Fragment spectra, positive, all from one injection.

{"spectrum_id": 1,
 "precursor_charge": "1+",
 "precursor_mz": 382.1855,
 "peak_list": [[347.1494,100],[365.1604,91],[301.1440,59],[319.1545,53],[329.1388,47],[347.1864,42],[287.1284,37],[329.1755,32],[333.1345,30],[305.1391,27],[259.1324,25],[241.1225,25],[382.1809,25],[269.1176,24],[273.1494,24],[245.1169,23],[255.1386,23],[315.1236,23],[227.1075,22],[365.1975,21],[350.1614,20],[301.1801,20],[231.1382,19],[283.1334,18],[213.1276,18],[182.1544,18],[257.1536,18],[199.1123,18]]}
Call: Likely formula C19H24O7 ([M+NH4]+, ion C19H28NO7+). Estimated probability 0.95. Retention time: 6.2 min.
Peaks:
  182.1544 C11H20NO+
  199.1123 C14H15O+
  213.1276 C15H17O+
  231.1382 C15H19O2+
  241.1225 C16H17O2+
  255.1386 C17H19O2+
  269.1176 C17H17O3+
  273.1494 C17H21O3+
  283.1334 C18H19O3+ (loss of CH9NO4)
  287.1284 C17H19O4+ (loss of C2H9NO3)
  301.1440 C18H21O4+ (loss of CH7NO3)
  305.1391 C17H21O5+ (loss of C2H7NO2)
  315.1236 C18H19O5+ (loss of CH9NO2)
  319.1545 C18H23O5+ (loss of CH5NO2)
  329.1388 C19H21O5+ (loss of 2 H2O + NH3)
  333.1345 C18H21O6+ (loss of CH7NO)
  347.1494 C19H23O6+ (loss of H2O + NH3)
  350.1614 C18H24NO6+ (loss of CH4O)
  365.1604 C19H25O7+ (loss of NH3)

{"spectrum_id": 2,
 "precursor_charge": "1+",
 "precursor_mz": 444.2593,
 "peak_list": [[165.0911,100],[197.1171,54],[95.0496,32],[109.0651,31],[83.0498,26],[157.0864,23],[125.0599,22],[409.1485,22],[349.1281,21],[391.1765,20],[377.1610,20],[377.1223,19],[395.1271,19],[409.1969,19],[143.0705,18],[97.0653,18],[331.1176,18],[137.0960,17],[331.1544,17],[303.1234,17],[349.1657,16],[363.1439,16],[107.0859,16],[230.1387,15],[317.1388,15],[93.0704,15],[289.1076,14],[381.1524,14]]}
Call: Likely formula C22H34O8 ([M+NH4]+, ion C22H38NO8+). Estimated probability 0.94. Retention time: 6.2 min.
Peaks:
  83.0498 C5H7O+
  93.0704 C7H9+
  95.0496 C6H7O+
  97.0653 C6H9O+
  107.0859 C8H11+
  109.0651 C7H9O+
  125.0599 C7H9O2+
  137.0960 C9H13O+
  143.0705 C7H11O3+
  157.0864 C8H13O3+
  165.0911 C10H13O2+
  197.1171 C11H17O3+
  230.1387 C11H20NO4+
  331.1544 C19H23O5+
  349.1657 C19H25O6+ (loss of C3H13NO2)

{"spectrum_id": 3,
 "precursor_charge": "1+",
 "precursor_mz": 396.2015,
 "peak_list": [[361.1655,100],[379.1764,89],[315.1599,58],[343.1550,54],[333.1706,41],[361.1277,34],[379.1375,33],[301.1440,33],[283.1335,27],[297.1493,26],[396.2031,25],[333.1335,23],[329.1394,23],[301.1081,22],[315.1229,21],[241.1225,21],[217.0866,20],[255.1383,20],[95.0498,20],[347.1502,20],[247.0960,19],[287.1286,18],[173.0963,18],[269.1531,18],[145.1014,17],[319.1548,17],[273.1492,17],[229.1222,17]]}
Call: Likely formula C20H26O7 ([M+NH4]+, ion C20H30NO7+). Estimated probability 0.96. Retention time: 6.2 min.
Peaks:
  95.0498 C6H7O+
  173.0963 C12H13O+
  217.0866 C13H13O3+
  255.1383 C17H19O2+
  273.1492 C17H21O3+
  283.1335 C18H19O3+
  287.1286 C17H19O4+
  297.1493 C19H21O3+ (loss of CH9NO4)
  301.1081 C17H17O5+ (loss of C3H13NO2)
  301.1440 C18H21O4+ (loss of C2H9NO3)
  315.1599 C19H23O4+ (loss of CH7NO3)
  319.1548 C18H23O5+ (loss of C2H7NO2)
  329.1394 C19H21O5+ (loss of CH9NO2)
  333.1706 C19H25O5+ (loss of CH5NO2)
  343.1550 C20H23O5+ (loss of 2 H2O + NH3)
  347.1502 C19H23O6+ (loss of CH7NO)
  361.1655 C20H25O6+ (loss of H2O + NH3)
  379.1764 C20H27O7+ (loss of NH3)
  396.2031 precursor

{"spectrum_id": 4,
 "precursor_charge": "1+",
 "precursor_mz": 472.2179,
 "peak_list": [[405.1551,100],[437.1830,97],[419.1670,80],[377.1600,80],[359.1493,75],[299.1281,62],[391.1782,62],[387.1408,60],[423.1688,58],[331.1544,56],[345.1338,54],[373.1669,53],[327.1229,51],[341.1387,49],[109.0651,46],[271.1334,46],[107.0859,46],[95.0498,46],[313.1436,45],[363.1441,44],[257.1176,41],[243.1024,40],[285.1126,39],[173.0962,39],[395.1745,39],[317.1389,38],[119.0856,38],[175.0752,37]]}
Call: Likely formula C22H30O10 ([M+NH4]+, ion C22H34NO10+). Estimated probability 0.95. Retention time: 6.4 min.
Peaks:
  95.0498 C6H7O+
  107.0859 C8H11+
  109.0651 C7H9O+
  119.0856 C9H11+
  173.0962 C12H13O+
  175.0752 C11H11O2+
  243.1024 C15H15O3+
  257.1176 C16H17O3+
  345.1338 C19H21O6+
  373.1669 C21H25O6+ (loss of CH9NO4)
  377.1600 C20H25O7+ (loss of C2H9NO3)
  405.1551 C21H25O8+ (loss of CH9NO2)
  437.1830 C22H29O9+ (loss of H2O + NH3)

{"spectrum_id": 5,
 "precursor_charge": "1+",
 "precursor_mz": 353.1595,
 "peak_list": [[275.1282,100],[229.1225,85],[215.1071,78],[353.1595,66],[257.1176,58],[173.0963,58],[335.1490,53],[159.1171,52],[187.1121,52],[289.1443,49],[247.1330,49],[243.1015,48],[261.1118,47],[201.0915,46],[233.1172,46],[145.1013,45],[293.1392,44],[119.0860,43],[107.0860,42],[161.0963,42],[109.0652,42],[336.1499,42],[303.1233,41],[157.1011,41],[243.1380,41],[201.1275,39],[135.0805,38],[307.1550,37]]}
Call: Likely formula C18H24O7 ([M+H]+, ion C18H25O7+). Estimated probability 0.94. Retention time: 6.4 min.
Peaks:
  107.0860 C8H11+
  109.0652 C7H9O+
  119.0860 C9H11+
  135.0805 C9H11O+
  157.1011 C12H13+
  159.1171 C12H15+
  161.0963 C11H13O+
  173.0963 C12H13O+
  187.1121 C13H15O+
  201.0915 C13H13O2+
  201.1275 C14H17O+
  215.1071 C14H15O2+
  229.1225 C15H17O2+
  233.1172 C14H17O3+
  243.1380 C16H19O2+
  247.1330 C15H19O3+
  257.1176 C16H17O3+ (loss of C2H8O4)
  275.1282 C16H19O4+ (loss of C2H6O3)
  289.1443 C17H21O4+ (loss of CH2O2 + H2O)
  293.1392 C16H21O5+ (loss of C2H4O2)
  303.1233 C17H19O5+ (loss of CH6O2)
  307.1550 C17H23O5+ (loss of CH2O2)
  353.1595 precursor

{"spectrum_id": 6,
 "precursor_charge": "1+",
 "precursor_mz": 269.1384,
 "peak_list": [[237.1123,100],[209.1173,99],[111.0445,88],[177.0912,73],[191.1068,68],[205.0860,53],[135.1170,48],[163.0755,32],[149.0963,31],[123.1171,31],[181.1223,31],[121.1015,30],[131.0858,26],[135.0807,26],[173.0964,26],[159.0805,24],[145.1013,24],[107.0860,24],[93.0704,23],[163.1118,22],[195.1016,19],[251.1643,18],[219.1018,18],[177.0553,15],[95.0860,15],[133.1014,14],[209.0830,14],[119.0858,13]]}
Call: Likely formula C14H20O5 ([M+H]+, ion C14H21O5+). Estimated probability 0.96. Retention time: 6.4 min.
Peaks:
  93.0704 C7H9+
  95.0860 C7H11+
  107.0860 C8H11+
  111.0445 C6H7O2+
  119.0858 C9H11+
  121.1015 C9H13+
  123.1171 C9H15+
  131.0858 C10H11+
  135.0807 C9H11O+
  135.1170 C10H15+
  149.0963 C10H13O+
  159.0805 C11H11O+
  163.0755 C10H11O2+
  163.1118 C11H15O+
  173.0964 C12H13O+ (loss of C2H8O4)
  177.0912 C11H13O2+ (loss of C3H8O3)
  181.1223 C11H17O2+ (loss of C3H4O3)
  191.1068 C12H15O2+ (loss of C2H6O3)
  195.1016 C11H15O3+ (loss of C3H6O2)
  205.0860 C12H13O3+ (loss of C2H8O2)
  209.1173 C12H17O3+ (loss of C2H4O2)
  219.1018 C13H15O3+ (loss of CH6O2)
  237.1123 C13H17O4+ (loss of CH4O)

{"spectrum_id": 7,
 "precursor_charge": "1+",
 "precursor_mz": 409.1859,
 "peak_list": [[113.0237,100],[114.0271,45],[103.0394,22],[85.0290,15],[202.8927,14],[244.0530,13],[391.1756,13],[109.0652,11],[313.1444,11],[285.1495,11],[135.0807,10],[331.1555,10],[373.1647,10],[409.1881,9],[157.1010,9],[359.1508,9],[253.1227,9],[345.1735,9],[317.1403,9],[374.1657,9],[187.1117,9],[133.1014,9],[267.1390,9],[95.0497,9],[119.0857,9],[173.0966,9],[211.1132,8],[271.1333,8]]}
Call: Ion formula C21H29O8+; adduct and structure open. Estimated probability 0.98. Retention time: 6.4 min.
Peaks:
  85.0290 C4H5O2+
  95.0497 C6H7O+
  103.0394 C4H7O3+
  109.0652 C7H9O+
  113.0237 C5H5O3+
  119.0857 C9H11+
  135.0807 C9H11O+
  157.1010 C12H13+
  173.0966 C12H13O+
  187.1117 C13H15O+
  211.1132 C15H15O+
  267.1390 C18H19O2+
  271.1333 C17H19O3+
  285.1495 C18H21O3+
  313.1444 C19H21O4+ (loss of C2H8O4)
  317.1403 C18H21O5+ (loss of C3H8O3)
  331.1555 C19H23O5+ (loss of C2H6O3)
  359.1508 C20H23O6+ (loss of CH6O2)
  391.1756 C21H27O7+ (loss of H2O)
  409.1881 precursor

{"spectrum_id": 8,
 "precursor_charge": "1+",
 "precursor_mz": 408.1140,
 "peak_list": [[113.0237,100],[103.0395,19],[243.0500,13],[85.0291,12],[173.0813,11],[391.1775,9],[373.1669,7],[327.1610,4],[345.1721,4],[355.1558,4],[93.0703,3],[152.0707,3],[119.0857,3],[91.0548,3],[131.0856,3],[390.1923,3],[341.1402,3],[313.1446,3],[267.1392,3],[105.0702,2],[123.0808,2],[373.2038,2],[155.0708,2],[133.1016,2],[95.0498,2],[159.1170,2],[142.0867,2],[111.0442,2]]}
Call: Likely formula C15H18O12 ([M+NH4]+, ion C15H22NO12+). Estimated probability 0.94. Retention time: 6.4 min.
Peaks:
  85.0291 C4H5O2+
  103.0395 C4H7O3+
  113.0237 C5H5O3+
  173.0813 C8H13O4+
  243.0500 C10H11O7+

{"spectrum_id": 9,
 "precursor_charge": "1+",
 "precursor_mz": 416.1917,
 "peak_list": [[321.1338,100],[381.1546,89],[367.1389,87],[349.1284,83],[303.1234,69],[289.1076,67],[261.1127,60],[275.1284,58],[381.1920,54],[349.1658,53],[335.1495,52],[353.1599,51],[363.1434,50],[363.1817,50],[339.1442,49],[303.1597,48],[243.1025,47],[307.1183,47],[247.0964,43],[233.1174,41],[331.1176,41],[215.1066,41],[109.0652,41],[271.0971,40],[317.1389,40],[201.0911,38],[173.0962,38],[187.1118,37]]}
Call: Likely formula C19H26O9 ([M+NH4]+, ion C19H30NO9+). Estimated probability 0.97. Retention time: 6.5 min.
Peaks:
  109.0652 C7H9O+
  173.0962 C12H13O+
  187.1118 C13H15O+
  201.0911 C13H13O2+
  215.1066 C14H15O2+
  233.1174 C14H17O3+
  271.0971 C16H15O4+
  275.1284 C16H19O4+
  289.1076 C16H17O5+
  303.1234 C17H19O5+
  303.1597 C18H23O4+
  307.1183 C16H19O6+
  317.1389 C18H21O5+ (loss of CH9NO4)
  321.1338 C17H21O6+ (loss of C2H9NO3)
  335.1495 C18H23O6+ (loss of CH7NO3)
  353.1599 C18H25O7+ (loss of CH5NO2)

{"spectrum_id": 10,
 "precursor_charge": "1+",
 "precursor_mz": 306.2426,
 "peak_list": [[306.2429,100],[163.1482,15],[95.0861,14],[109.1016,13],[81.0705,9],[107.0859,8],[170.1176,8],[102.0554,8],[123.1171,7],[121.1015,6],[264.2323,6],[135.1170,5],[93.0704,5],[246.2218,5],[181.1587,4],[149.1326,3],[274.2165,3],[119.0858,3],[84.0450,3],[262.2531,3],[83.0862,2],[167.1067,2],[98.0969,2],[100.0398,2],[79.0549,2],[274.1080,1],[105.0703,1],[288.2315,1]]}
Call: Ion formula C19H32NO2+; adduct and structure open. Estimated probability 0.99. Retention time: 6.5 min.
Peaks:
  79.0549 C6H7+
  81.0705 C6H9+
  83.0862 C6H11+
  84.0450 C4H6NO+
  93.0704 C7H9+
  95.0861 C7H11+
  98.0969 C6H12N+
  100.0398 C4H6NO2+
  102.0554 C4H8NO2+
  105.0703 C8H9+
  107.0859 C8H11+
  109.1016 C8H13+
  119.0858 C9H11+
  121.1015 C9H13+
  123.1171 C9H15+
  135.1170 C10H15+
  149.1326 C11H17+
  163.1482 C12H19+
  167.1067 C10H15O2+
  170.1176 C9H16NO2+
  181.1587 C12H21O+
  246.2218 C17H28N+ (loss of C2H4O2)
  262.2531 C18H32N+ (loss of CO2)
  306.2429 precursor

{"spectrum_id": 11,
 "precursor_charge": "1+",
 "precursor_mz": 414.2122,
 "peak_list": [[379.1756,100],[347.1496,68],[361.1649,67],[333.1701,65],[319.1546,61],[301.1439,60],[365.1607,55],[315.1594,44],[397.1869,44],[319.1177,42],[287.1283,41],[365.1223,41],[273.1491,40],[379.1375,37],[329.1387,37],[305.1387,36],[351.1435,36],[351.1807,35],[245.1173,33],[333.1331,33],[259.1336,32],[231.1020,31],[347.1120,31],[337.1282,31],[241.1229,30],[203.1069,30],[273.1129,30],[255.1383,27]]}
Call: Likely formula C20H28O8 ([M+NH4]+, ion C20H32NO8+). Estimated probability 0.99. Retention time: 6.5 min.
Peaks:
  203.1069 C13H15O2+
  255.1383 C17H19O2+
  273.1491 C17H21O3+
  287.1283 C17H19O4+
  301.1439 C18H21O4+
  305.1387 C17H21O5+
  315.1594 C19H23O4+ (loss of CH9NO4)
  319.1546 C18H23O5+ (loss of C2H9NO3)
  333.1701 C19H25O5+ (loss of CH7NO3)
  347.1496 C19H23O6+ (loss of CH9NO2)
  351.1807 C19H27O6+ (loss of CH5NO2)
  365.1607 C19H25O7+ (loss of CH7NO)
  379.1756 C20H27O7+ (loss of H2O + NH3)
  397.1869 C20H29O8+ (loss of NH3)

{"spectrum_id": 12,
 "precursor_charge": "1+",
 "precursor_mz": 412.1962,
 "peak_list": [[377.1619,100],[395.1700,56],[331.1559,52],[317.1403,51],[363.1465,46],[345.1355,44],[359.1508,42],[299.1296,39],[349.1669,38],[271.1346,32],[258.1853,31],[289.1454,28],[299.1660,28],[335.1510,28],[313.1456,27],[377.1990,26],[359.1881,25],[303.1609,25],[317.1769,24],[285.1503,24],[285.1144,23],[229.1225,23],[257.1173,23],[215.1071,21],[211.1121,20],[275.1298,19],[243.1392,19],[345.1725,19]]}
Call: Ion formula C20H30NO8+; adduct and structure open. Estimated probability 1.00. Retention time: 6.5 min.
Peaks:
  211.1121 C15H15O+
  215.1071 C14H15O2+
  229.1225 C15H17O2+
  243.1392 C16H19O2+
  258.1853 C17H24NO+
  271.1346 C17H19O3+
  275.1298 C16H19O4+
  285.1503 C18H21O3+
  289.1454 C17H21O4+
  299.1296 C18H19O4+
  299.1660 C19H23O3+
  303.1609 C18H23O4+
  313.1456 C19H21O4+ (loss of CH9NO4)
  317.1403 C18H21O5+ (loss of C2H9NO3)
  317.1769 C19H25O4+ (loss of CH5NO4)
  331.1559 C19H23O5+ (loss of CH7NO3)
  335.1510 C18H23O6+ (loss of C2H7NO2)
  345.1355 C19H21O6+ (loss of CH9NO2)
  349.1669 C19H25O6+ (loss of CH5NO2)
  359.1508 C20H23O6+ (loss of 2 H2O + NH3)
  363.1465 C19H23O7+ (loss of CH7NO)
  377.1619 C20H25O7+ (loss of H2O + NH3)

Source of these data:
Source given for the study: environmental samples
Mass spectrometer: Q Exactive
Study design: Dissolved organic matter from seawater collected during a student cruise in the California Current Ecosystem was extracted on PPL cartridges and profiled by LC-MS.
Extract: solid-phase extraction, PPL cartridge
Setting: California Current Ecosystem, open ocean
Material: seawater dissolved organic matter
Title: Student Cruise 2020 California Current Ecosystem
Keywords: DOM, Ocean, CCE
Repository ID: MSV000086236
